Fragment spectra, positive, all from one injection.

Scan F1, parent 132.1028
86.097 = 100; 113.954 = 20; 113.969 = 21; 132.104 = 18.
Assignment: Likely formula C6H13NO2 ([M+H]+, ion C6H14NO2+). RT = 156 s.
Peak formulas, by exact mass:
132.104 C6H14NO2+ precursor
86.097 C5H12N+ (loss of CH2O2)
Possible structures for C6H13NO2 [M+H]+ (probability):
Isoleucine, CCC(C)C(N)C(=O)O, p=0.30
Leucine, CC(C)CC(N)C(=O)O, p=0.06
none of these, p=0.64

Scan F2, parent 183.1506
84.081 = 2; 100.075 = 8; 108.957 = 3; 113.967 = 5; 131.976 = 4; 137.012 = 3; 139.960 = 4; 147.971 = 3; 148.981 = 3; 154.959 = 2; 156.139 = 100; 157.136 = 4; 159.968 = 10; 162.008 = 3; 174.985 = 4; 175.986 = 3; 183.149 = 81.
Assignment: Likely formula C10H18N2O ([M+H]+, ion C10H19N2O+). RT = 193 s.
Peak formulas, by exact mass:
183.149 C10H19N2O+ precursor
156.139 C9H18NO+ (loss of HCN)
100.075 C5H10NO+ (loss of C5H9N)
Possible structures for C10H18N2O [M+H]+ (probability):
2-methyl-2-(oxolan-2-ylmethylamino)butanenitrile, CCC(C)(C#N)NCC1CCCO1, p=0.04
2-(oxolan-2-ylmethylamino)pentanenitrile, CCCC(C#N)NCC1CCCO1, p=0.03
CN(CC1CCCO1)C(C)(C)C#N, p=0.03
none of these, p=0.90

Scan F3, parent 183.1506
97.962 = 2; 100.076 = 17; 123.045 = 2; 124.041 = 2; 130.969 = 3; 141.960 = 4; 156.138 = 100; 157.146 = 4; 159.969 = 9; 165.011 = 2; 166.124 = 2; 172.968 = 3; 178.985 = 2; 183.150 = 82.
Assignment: Likely formula C10H18N2O ([M+H]+, ion C10H19N2O+). RT = 195 s.
Peak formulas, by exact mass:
183.150 C10H19N2O+ precursor
156.138 C9H18NO+ (loss of HCN)
100.076 C5H10NO+ (loss of C5H9N)

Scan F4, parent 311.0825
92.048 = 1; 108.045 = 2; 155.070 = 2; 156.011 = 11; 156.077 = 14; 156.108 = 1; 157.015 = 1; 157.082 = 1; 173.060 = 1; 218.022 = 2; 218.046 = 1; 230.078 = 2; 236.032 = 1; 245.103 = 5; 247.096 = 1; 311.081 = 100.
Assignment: C12H14N4O4S, seen as [M+H]+. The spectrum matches Sulfadimethoxine, COc1cc(NS(=O)(=O)c2ccc(N)cc2)nc(OC)n1 (MSI level 2). RT = 205 s.
Peak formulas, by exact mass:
311.081 C12H15N4O4S+ precursor
245.103 C12H13N4O2+ (loss of H2O2S)
156.077 C6H10N3O2+ from *Nc1cc(OC)nc(OC)n1
156.011 C6H6NO2S+ from *S(=O)(=O)c1ccc(N)cc1
155.070 C8H11O3+
108.045 C6H6NO+

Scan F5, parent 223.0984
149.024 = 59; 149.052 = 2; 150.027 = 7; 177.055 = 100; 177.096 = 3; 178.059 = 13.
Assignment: C12H14O4, seen as [M+H]+; assigned to Diethyl phthalate, CCOC(=O)c1ccccc1C(=O)OCC. RT = 280 s.
Peak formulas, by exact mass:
177.055 C10H9O3+ (loss of C2H6O)
149.024 C8H5O3+ (loss of C4H10O)
Possible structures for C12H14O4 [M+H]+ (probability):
Diethyl phthalate, CCOC(=O)c1ccccc1C(=O)OCC, p=0.95
none of these, p=0.05

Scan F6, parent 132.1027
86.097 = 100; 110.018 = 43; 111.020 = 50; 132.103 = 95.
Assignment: Likely formula C6H13NO2 ([M+H]+, ion C6H14NO2+). Class: Carboxylic acids and derivatives. RT = 546 s.
Peak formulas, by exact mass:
132.103 C6H14NO2+ precursor
86.097 C5H12N+ (loss of CH2O2)
Possible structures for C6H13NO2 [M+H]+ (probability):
Isoleucine, CCC(C)C(N)C(=O)O, p=0.30
Leucine, CC(C)CC(N)C(=O)O, p=0.05
none of these, p=0.65

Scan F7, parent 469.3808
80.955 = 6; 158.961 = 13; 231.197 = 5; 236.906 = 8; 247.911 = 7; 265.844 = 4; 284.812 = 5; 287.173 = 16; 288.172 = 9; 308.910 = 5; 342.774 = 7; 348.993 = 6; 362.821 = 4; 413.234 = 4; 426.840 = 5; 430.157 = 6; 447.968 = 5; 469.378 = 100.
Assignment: Unassigned. RT = 569 s

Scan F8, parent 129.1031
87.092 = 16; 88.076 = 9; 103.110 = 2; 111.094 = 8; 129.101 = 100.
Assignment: Ion formula C6H13N2O+; adduct and structure open. RT = 597 s.
Peak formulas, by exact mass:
129.101 C6H13N2O+ precursor
88.076 C4H10NO+ (loss of C2H3N)
87.092 C4H11N2+ (loss of C2H2O)

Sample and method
Sample origin: Homo sapiens
Instrument: maXis
Extract: ethanol-water 1:1
Method: C18 reverse phase, ESI positive, maXis
Clinical group: healthy
Material: facial skin swab
Project: Shiseido skin samples
